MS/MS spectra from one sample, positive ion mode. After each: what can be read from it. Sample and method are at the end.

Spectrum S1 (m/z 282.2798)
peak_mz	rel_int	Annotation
282.2802	100.0	precursor
265.2538	21.5	C18H33O+ (NH3 lost)
247.2431	21.0	C18H31+ (H2O + NH3 lost)
97.1014	9.4	C7H13+
114.0918	8.1	C6H12NO+
111.1172	7.5	C8H15+
149.1333	5.7	C11H17+
128.1073	5.7	C7H14NO+
135.1173	5.6	C10H15+
95.0858	4.9	C7H11+
Call: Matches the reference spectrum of FA 18:1 amide: C18H35NO, ion [M+H]+. Belongs to fatty acid amide. Retention time: 12.4 min.

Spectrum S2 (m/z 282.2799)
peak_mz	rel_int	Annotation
282.2802	100.0	precursor
265.2537	14.3	C18H33O+ (NH3 lost)
247.2430	14.1	C18H31+ (H2O + NH3 lost)
97.1015	6.4	C7H13+
111.1171	5.7	C8H15+
114.0917	5.5	C6H12NO+
128.1074	5.0	C7H14NO+
135.1174	4.0	C10H15+
149.1329	3.7	C11H17+
95.0856	3.4	C7H11+
Call: [M+H]+ of FA 18:1 amide, C18H35NO; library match, given at the level the spectrum supports. (fatty acid amide). Retention time: 9.6 min.

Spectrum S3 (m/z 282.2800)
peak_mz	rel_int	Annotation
282.2805	100.0	precursor
247.2433	22.0	C18H31+ (H2O + NH3 lost)
265.2539	20.9	C18H33O+ (NH3 lost)
97.1015	9.0	C7H13+
111.1172	8.0	C8H15+
135.1174	7.1	C10H15+
128.1075	7.0	C7H14NO+
114.0918	6.8	C6H12NO+
95.0858	5.6	C7H11+
149.1330	5.5	C11H17+
Call: [M+H]+ of FA 18:1 amide, C18H35NO; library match, given at the level the spectrum supports. Compound class: fatty acid amide. Retention time: 10.5 min.

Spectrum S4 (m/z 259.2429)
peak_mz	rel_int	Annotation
259.2440	100.0	precursor
135.1172	46.3	C10H15+
125.1328	20.8	C9H17+
149.1330	19.2	C11H17+
177.1646	12.4	C13H21+ (C6H10 lost)
203.1802	11.6	C15H23+ (C4H8 lost)
109.1016	8.6	C8H13+
163.1491	6.5	C12H19+ (C7H12 lost)
123.1169	5.2	C9H15+
175.1490	4.6	C13H19+ (C6H12 lost)
Call: Composition C19H31+; not identified further. Retention time: 9.8 min.

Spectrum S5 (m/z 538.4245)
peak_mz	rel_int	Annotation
104.1075	100.0	C5H14NO+
538.4261	89.2	precursor
184.0744	11.5	C5H15NO4P+
Call: Composition C28H61NO6P+; not identified further. Retention time: 12.6 min.

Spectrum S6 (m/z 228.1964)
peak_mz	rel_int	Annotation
175.1488	100.0	C13H19+ (2 H2O + NH3 lost)
228.1968	66.2	precursor
210.1860	62.8	C13H24NO+ (H2O lost)
193.1595	57.6	C13H21O+ (H2O + NH3 lost)
95.0857	52.9	C7H11+
109.1014	51.3	C8H13+
211.1698	31.2	C13H23O2+ (NH3 lost)
97.1013	26.7	C7H13+
151.1487	16.9	C11H19+ (C2H7NO2 lost)
133.1017	13.1	C10H13+ (C3H13NO2 lost)
Call: Composition C13H26NO2+; not identified further. Class: Fatty Acyls. Retention time: 10.2 min.

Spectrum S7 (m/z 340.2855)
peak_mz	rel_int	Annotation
322.2756	100.0	C20H36NO2+ (H2O lost)
308.2596	69.9	C19H34NO2+ (CH4O lost)
211.2066	56.6	C14H27O+
95.0858	31.2	C7H11+
310.2750	30.8	C19H36NO2+ (CH2O lost)
109.1016	26.3	C8H13+
135.1174	25.7	C10H15+
247.2433	21.4	C18H31+ (C2H7NO3 lost)
118.0502	19.3	C4H8NO3+
121.1017	18.5	C9H13+
Call: Composition C20H38NO3+; not identified further. Retention time: 8.9 min.

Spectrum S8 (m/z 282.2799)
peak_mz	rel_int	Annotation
282.2802	100.0	precursor
247.2429	21.8	C18H31+ (H2O + NH3 lost)
265.2536	21.2	C18H33O+ (NH3 lost)
97.1014	9.2	C7H13+
111.1171	8.2	C8H15+
114.0917	8.0	C6H12NO+
128.1075	5.7	C7H14NO+
135.1172	5.5	C10H15+
109.1014	5.4	C8H13+
149.1332	5.4	C11H17+
Call: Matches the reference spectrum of FA 18:1 amide: C18H35NO, ion [M+H]+. (fatty acid amide). Retention time: 13.0 min.

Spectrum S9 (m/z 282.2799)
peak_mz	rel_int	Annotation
282.2799	100.0	precursor
265.2537	16.8	C18H33O+ (NH3 lost)
247.2428	16.1	C18H31+ (H2O + NH3 lost)
97.1013	6.9	C7H13+
114.0916	5.9	C6H12NO+
128.1074	5.8	C7H14NO+
111.1170	5.6	C8H15+
135.1171	5.1	C10H15+
149.1330	4.0	C11H17+
95.0857	4.0	C7H11+
Call: FA 18:1 amide, C18H35NO, [M+H]+ (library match). (fatty acid amide). Retention time: 9.3 min.

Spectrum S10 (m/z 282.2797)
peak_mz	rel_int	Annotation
282.2803	100.0	precursor
247.2430	17.5	C18H31+ (H2O + NH3 lost)
265.2538	12.9	C18H33O+ (NH3 lost)
97.1014	9.8	C7H13+
111.1171	8.1	C8H15+
114.0918	7.7	C6H12NO+
95.0858	6.5	C7H11+
149.1330	6.4	C11H17+
135.1175	6.2	C10H15+
128.1075	5.9	C7H14NO+
Call: FA 18:1 amide, C18H35NO, [M+H]+ (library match). (fatty acid amide). Retention time: 8.3 min.

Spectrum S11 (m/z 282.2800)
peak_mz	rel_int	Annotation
282.2785	100.0	precursor
247.2429	19.3	C18H31+ (H2O + NH3 lost)
265.2536	18.2	C18H33O+ (NH3 lost)
97.1014	9.9	C7H13+
114.0917	9.2	C6H12NO+
111.1172	7.8	C8H15+
135.1171	7.2	C10H15+
95.0858	6.7	C7H11+
128.1074	6.7	C7H14NO+
149.1328	5.8	C11H17+
Call: Lipid FA 18:1 amide (C18H35NO, [M+H]+), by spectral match. Double-bond position and branching are not determined. Compound class: fatty acid amide. Retention time: 8.9 min.

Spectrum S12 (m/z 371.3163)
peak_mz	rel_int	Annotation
309.2801	100.0	C20H37O2+ (C2H6O2 lost)
247.2430	42.0
135.1173	24.3	C10H15+
121.1016	18.9	C9H13+
265.2535	18.2	C18H33O+
149.1330	11.9	C11H17+
95.0858	11.3	C7H11+
109.1015	10.9	C8H13+
107.0859	7.7	C8H11+
97.1014	6.9	C7H13+
Call: Ion C22H43O4+, likely [M+H]+ of C22H42O4; structure open. Class: Fatty Acyls. Retention time: 11.0 min.
Structure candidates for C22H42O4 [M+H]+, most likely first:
- 48% 2-(2-hydroxyethoxy)ethyl (Z)-octadec-9-enoate, CCCCCCCCC=CCCCCCCCC(=O)OCCOCCO
- 52% none of these

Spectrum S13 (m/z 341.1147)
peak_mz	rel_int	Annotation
259.0368	100.0	C13H11N2S2+ (C6H10 lost)
341.1153	39.2	precursor
175.1362	16.6	C12H17N+•
206.1008	8.8	C12H16NS+
296.2961	3.3
Call: Ion C19H21N2S2+, likely [M+H]+ of C19H20N2S2; structure open. Class: Benzothiazoles. Retention time: 9.1 min.
Structure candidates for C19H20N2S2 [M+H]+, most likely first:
- 16% c1ccc2sc(Sc3ccc(NC4CCCCC4)cc3)nc2c1 (in silico)
- 84% none of these

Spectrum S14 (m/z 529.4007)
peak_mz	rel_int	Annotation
184.0742	100.0	C9H12O4+•
104.1074	53.7	C5H14NO+
529.4019	29.5	precursor
511.3911	9.6	C32H51N2O3+ (H2O lost)
346.3352	3.1
Call: Formula only (level 4): ion C32H53N2O4+; adduct uncertain. Retention time: 8.3 min.

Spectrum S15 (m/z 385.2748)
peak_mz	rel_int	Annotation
385.2758	100.0	precursor
93.0702	37.3	C7H9+
91.0544	34.4	C7H7+
119.0860	29.1	C9H11+
95.0858	28.1	C7H11+
105.0702	25.9	C8H9+
133.1017	24.2	C10H13+
107.0859	23.2	C8H11+
131.0860	22.4	C10H11+
121.1017	19.5	C9H13+
Call: Composition C25H37O3+; not identified further. Retention time: 12.1 min.

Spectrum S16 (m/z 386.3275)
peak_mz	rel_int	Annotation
297.2801	100.0	C19H37O2+ (C3H7NO2 lost)
260.0190	47.7
307.2632	18.0	C20H35O2+ (C2H9NO2 lost)
97.0648	16.3	C6H9O+
127.8604	11.4
120.8528	11.1
205.0204	9.8
Call: Composition C22H44NO4+; not identified further. Retention time: 9.7 min.

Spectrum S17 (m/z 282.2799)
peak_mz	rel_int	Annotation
282.2798	100.0	precursor
247.2428	19.0	C18H31+ (H2O + NH3 lost)
265.2534	17.2	C18H33O+ (NH3 lost)
97.1014	8.7	C7H13+
111.1171	7.9	C8H15+
114.0915	6.4	C6H12NO+
128.1072	5.4	C7H14NO+
135.1172	5.2	C10H15+
95.0856	5.2	C7H11+
149.1328	4.7	C11H17+
Call: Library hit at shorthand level: FA 18:1 amide | C18H35NO | [M+H]+. Belongs to fatty acid amide. Retention time: 9.1 min.

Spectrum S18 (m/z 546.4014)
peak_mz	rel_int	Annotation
427.3076	100.0	C24H43O6+
399.2747	52.9	C22H39O6+
413.2900	21.1	C23H41O6+
385.2591	15.0	C21H37O6+
113.0961	10.3	C7H13O+
483.4603	6.6
253.2347	6.5
209.9458	6.4
321.3076	6.4
524.6228	5.9
Call: Ion C29H56NO8+, likely [M+NH4]+ of C29H52O8; structure open. Retention time: 11.0 min.
Structure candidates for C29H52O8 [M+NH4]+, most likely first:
- 49% CCCCCCC(=O)OCC(COC(=O)CCCC)(COC(=O)CCCC)COC(=O)CCCCCC
- 4% CCCCCCC(=O)OCC(COC(=O)CCCC)(COC(=O)CCCCC)COC(=O)CCCCC (in silico)
- 47% none of these

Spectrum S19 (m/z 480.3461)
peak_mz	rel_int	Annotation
480.3463	100.0	precursor
104.1072	23.4	C5H14NO+
240.1004	10.6	C8H19NO5P+
339.2906	7.3	C21H39O3+
184.0740	7.2	C5H15NO4P+
181.0267	5.5	C5H10O5P+
125.0002	1.5	C2H6O4P+
Call: Ion C24H51NO6P+, likely [M+H]+ of C24H50NO6P; structure open. Class: Glycerophospholipids. Retention time: 8.2 min.

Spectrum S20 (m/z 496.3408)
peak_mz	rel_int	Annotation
184.0740	100.0	C5H15NO4P+
104.1072	54.1	C5H14NO+
496.3413	30.1	precursor
478.3308	10.1	C24H49NO6P+ (H2O lost)
258.1111	3.1
Call: Level 3: LPC 16:0 | C24H50NO7P | [M+H]+. Retention time: 7.9 min.

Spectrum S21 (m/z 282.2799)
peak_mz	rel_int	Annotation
282.2806	100.0	precursor
247.2432	21.9	C18H31+ (H2O + NH3 lost)
265.2543	19.6	C18H33O+ (NH3 lost)
97.1015	9.9	C7H13+
114.0918	8.1	C6H12NO+
111.1173	6.7	C8H15+
128.1075	6.4	C7H14NO+
135.1178	5.7	C10H15+
95.0859	5.5	C7H11+
149.1335	4.7	C11H17+
Call: Lipid FA 18:1 amide (C18H35NO, [M+H]+), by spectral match. Belongs to fatty acid amide. Retention time: 12.7 min.

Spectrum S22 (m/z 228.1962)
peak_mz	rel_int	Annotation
175.1489	100.0	C13H19+ (2 H2O + NH3 lost)
228.1966	70.5	precursor
193.1596	70.1	C13H21O+ (H2O + NH3 lost)
210.1862	58.5	C13H24NO+ (H2O lost)
95.0858	52.8	C7H11+
109.1016	51.2	C8H13+
211.1705	35.1	C13H23O2+ (NH3 lost)
97.1015	24.5	C7H13+
151.1488	16.1	C11H19+ (C2H7NO2 lost)
133.1017	15.1	C10H13+ (C3H13NO2 lost)
Call: Composition C13H26NO2+; not identified further. Class: Fatty Acyls. Retention time: 10.0 min.

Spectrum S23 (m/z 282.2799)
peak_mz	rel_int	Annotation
282.2799	100.0	precursor
247.2428	22.9	C18H31+ (H2O + NH3 lost)
265.2535	21.3	C18H33O+ (NH3 lost)
97.1014	9.5	C7H13+
114.0916	9.1	C6H12NO+
111.1171	8.0	C8H15+
128.1073	6.7	C7H14NO+
95.0857	6.4	C7H11+
135.1172	6.4	C10H15+
149.1329	6.3	C11H17+
Call: FA 18:1 amide, C18H35NO, [M+H]+ (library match). Class: fatty acid amide. Retention time: 10.1 min.

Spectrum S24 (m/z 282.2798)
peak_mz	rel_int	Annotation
282.2800	100.0	precursor
265.2535	21.1	C18H33O+ (NH3 lost)
247.2428	20.5	C18H31+ (H2O + NH3 lost)
97.1014	10.2	C7H13+
114.0916	7.7	C6H12NO+
111.1171	7.4	C8H15+
128.1074	7.0	C7H14NO+
149.1330	6.5	C11H17+
135.1174	6.4	C10H15+
95.0858	6.0	C7H11+
Call: [M+H]+ of FA 18:1 amide, C18H35NO; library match, given at the level the spectrum supports. (fatty acid amide). Retention time: 13.3 min.

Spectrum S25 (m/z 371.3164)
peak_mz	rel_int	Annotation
309.2802	100.0	C20H37O2+ (C2H6O2 lost)
247.2432	44.3
121.1017	28.0	C9H13+
135.1174	26.3	C10H15+
265.2539	19.5	C18H33O+
95.0858	12.0	C7H11+
149.1332	11.9	C11H17+
109.1015	9.4	C8H13+
107.0860	7.0	C8H11+
97.1016	6.7	C7H13+
Call: Ion C22H43O4+, likely [M+H]+ of C22H42O4; structure open. Class: Fatty Acyls. Retention time: 10.8 min.
Structure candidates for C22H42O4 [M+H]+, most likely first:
- 48% 2-(2-hydroxyethoxy)ethyl (Z)-octadec-9-enoate, CCCCCCCCC=CCCCCCCCC(=O)OCCOCCO
- 52% none of these

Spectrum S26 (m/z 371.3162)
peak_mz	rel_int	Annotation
309.2798	100.0	C20H37O2+ (C2H6O2 lost)
247.2430	46.2
121.1014	27.5	C9H13+
135.1173	24.1	C10H15+
265.2533	21.4	C18H33O+
149.1329	11.5	C11H17+
109.1015	10.7	C8H13+
95.0857	9.4	C7H11+
97.0651	6.8	C6H9O+
97.1014	6.7	C7H13+
Call: Ion C22H43O4+, likely [M+H]+ of C22H42O4; structure open. Class: Fatty Acyls. Retention time: 11.3 min.
Structure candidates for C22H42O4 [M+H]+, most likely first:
- 48% 2-(2-hydroxyethoxy)ethyl (Z)-octadec-9-enoate, CCCCCCCCC=CCCCCCCCC(=O)OCCOCCO
- 52% none of these

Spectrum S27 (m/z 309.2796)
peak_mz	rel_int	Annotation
309.2800	100.0	precursor
95.0856	3.3	C7H11+
99.0444	3.2	C5H7O2+
97.1015	3.0	C7H13+
121.1014	2.5	C9H13+
109.1016	2.5	C8H13+
96.0889	1.6
122.1048	1.5
248.2469	1.5
98.1047	1.4
Call: Composition C20H37O2+; not identified further. Retention time: 10.9 min.

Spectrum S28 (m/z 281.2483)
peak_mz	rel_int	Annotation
281.2484	100.0	precursor
97.1016	1.7	C7H13+
95.0855	1.5	C7H11+
109.1016	1.2	C8H13+
121.1014	1.1	C9H13+
99.0443	1.0	C5H7O2+
219.2115	0.9	C16H27+ (C2H6O2 lost)
135.1177	0.9	C10H15+
123.1172	0.8	C9H15+
111.1168	0.7	C8H15+
Call: Composition C18H33O2+; not identified further. Retention time: 8.9 min.

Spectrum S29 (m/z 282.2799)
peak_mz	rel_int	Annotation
282.2802	100.0	precursor
247.2428	22.2	C18H31+ (H2O + NH3 lost)
265.2536	22.0	C18H33O+ (NH3 lost)
97.1014	9.9	C7H13+
114.0917	8.6	C6H12NO+
135.1171	6.6	C10H15+
111.1172	6.4	C8H15+
128.1073	6.4	C7H14NO+
149.1328	6.3	C11H17+
95.0857	5.1	C7H11+
Call: Lipid FA 18:1 amide (C18H35NO, [M+H]+), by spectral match. The chain is known only by its carbons and double bonds. Compound class: fatty acid amide. Retention time: 12.1 min.

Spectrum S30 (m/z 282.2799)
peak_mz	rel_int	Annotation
282.2800	100.0	precursor
247.2427	25.5	C18H31+ (H2O + NH3 lost)
265.2533	19.4	C18H33O+ (NH3 lost)
97.1013	17.1	C7H13+
114.0915	12.0	C6H12NO+
111.1170	10.7	C8H15+
135.1170	9.2	C10H15+
128.1073	8.6	C7H14NO+
149.1330	8.6	C11H17+
100.0759	6.6	C5H10NO+
Call: Lipid FA 18:1 amide (C18H35NO, [M+H]+), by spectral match. The chain is known only by its carbons and double bonds. Belongs to fatty acid amide. Retention time: 7.2 min.

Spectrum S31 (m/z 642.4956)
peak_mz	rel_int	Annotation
231.1599	100.0	C12H23O4+
295.2278	80.9	C18H31O3+
213.1494	45.5	C12H21O3+
313.2389	32.6	C18H33O4+
277.2176	22.1	C18H29O2+
167.1438	16.2	C11H19O+
149.1330	15.7	C11H17+
507.3673	11.0
195.1390	5.4	C12H19O2+
259.2074	4.3	C18H27O+
Call: Ion C36H68NO8+, likely [M+NH4]+ of C36H64O8; structure open. Retention time: 11.6 min.

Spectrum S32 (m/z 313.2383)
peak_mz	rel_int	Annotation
231.1599	100.0	C12H23O4+ (C6H10 lost)
295.2278	41.2	C18H31O3+ (H2O lost)
213.1492	41.0	C12H21O3+
167.1436	24.4	C11H19O+
149.1330	23.4	C11H17+
277.2172	19.8	C18H29O2+ (2 H2O lost)
195.1383	6.3	C12H19O2+
159.1182	6.0	C12H15+
313.2352	5.9	precursor
177.1281	5.5
Call: Composition C18H33O4+; not identified further. Retention time: 7.1 min.
Structure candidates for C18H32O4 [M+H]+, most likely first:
- 7% C=CCCCCOC(=O)CCCCCCCCCCC(=O)O (in silico)
- 5% 1,8-dioxacycloicosane-9,20-dione, O=C1CCCCCCCCCCC(=O)OCCCCCCO1
- 88% none of these

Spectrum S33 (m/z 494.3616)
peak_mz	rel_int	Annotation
322.3480	100.0	C22H44N+
340.3585	41.5	C22H46NO+
494.3624	24.8	precursor
476.3514	20.3	C25H51NO5P+ (H2O lost)
420.3254	13.7	C22H47NO4P+ (C3H6O2 lost)
155.0109	5.2	C3H8O5P+
Call: [M+H]+ of LPE O-20:1, C25H52NO6P. Retention time: 12.8 min.

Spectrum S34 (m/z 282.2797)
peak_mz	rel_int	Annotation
282.2802	100.0	precursor
247.2430	12.4	C18H31+ (H2O + NH3 lost)
265.2538	11.4	C18H33O+ (NH3 lost)
97.1015	6.6	C7H13+
114.0916	4.9	C6H12NO+
135.1175	4.4	C10H15+
149.1330	4.3	C11H17+
111.1173	4.2	C8H15+
95.0858	4.1	C7H11+
128.1075	4.1	C7H14NO+
Call: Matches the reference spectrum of FA 18:1 amide: C18H35NO, ion [M+H]+. Class: fatty acid amide. Retention time: 8.7 min.

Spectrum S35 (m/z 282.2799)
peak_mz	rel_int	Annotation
282.2806	100.0	precursor
247.2433	21.7	C18H31+ (H2O + NH3 lost)
265.2541	18.6	C18H33O+ (NH3 lost)
97.1015	8.4	C7H13+
114.0917	7.4	C6H12NO+
128.1075	6.8	C7H14NO+
135.1175	5.9	C10H15+
111.1174	5.9	C8H15+
95.0859	5.0	C7H11+
149.1332	4.9	C11H17+
Call: Lipid FA 18:1 amide (C18H35NO, [M+H]+), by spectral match. (fatty acid amide). Retention time: 11.6 min.

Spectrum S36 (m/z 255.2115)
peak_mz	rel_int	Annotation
255.2106	100.0	precursor
173.1331	23.4	C13H17+ (C6H10 lost)
159.1175	19.9	C12H15+ (C7H12 lost)
185.1332	13.3	C14H17+ (C5H10 lost)
199.1491	13.0	C15H19+ (C4H8 lost)
213.1646	7.1	C16H21+ (C3H6 lost)
109.1006	6.0	C8H13+
171.1167	5.1	C13H15+ (C6H12 lost)
133.1012	4.7	C10H13+
143.0852	3.0	C11H11+
Call: Composition C19H27+; not identified further. Retention time: 7.4 min.
Structure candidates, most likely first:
- 33% 18-Norabieta-8,11,13-trien-4-ol, CC(C)c1ccc2c(c1)CCC1C(C)(O)CCCC21C as [M+H-H2O]+
- 17% C=C1CCCC2(C)c3ccc(C(C)C)cc3CCC12 as [M+H]+
- 4% CC1=CCC2(C)c3ccc(C(C)C)cc3CCC2C1 as [M+H]+
- 46% none of these

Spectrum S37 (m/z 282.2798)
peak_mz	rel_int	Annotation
282.2800	100.0	precursor
247.2428	28.0	C18H31+ (H2O + NH3 lost)
265.2538	22.5	C18H33O+ (NH3 lost)
97.1013	15.1	C7H13+
111.1170	13.3	C8H15+
114.0915	12.9	C6H12NO+
135.1172	11.6	C10H15+
128.1074	10.4	C7H14NO+
95.0857	9.0	C7H11+
100.0758	8.2	C5H10NO+
Call: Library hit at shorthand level: FA 18:1 amide | C18H35NO | [M+H]+. Double-bond position and branching are not determined. Belongs to fatty acid amide. Retention time: 12.2 min.

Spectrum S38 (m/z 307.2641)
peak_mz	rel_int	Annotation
307.2633	100.0	precursor
95.0857	9.1	C7H11+
109.1014	8.0	C8H13+
123.1173	4.5	C9H15+
245.2270	4.0	C18H29+ (C2H6O2 lost)
137.1329	3.6	C10H17+
121.1016	2.2	C9H13+
99.0440	1.9	C5H7O2+
237.2403	1.9
151.1483	1.9	C11H19+
Call: Composition C20H35O2+; not identified further. Retention time: 9.7 min.

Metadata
Source: Homo sapiens
Mass spectrometer: LTQ Orbitrap Velos
Material: cells
Treatment: mock infection
Strain: HEK293T-ACE2
Project: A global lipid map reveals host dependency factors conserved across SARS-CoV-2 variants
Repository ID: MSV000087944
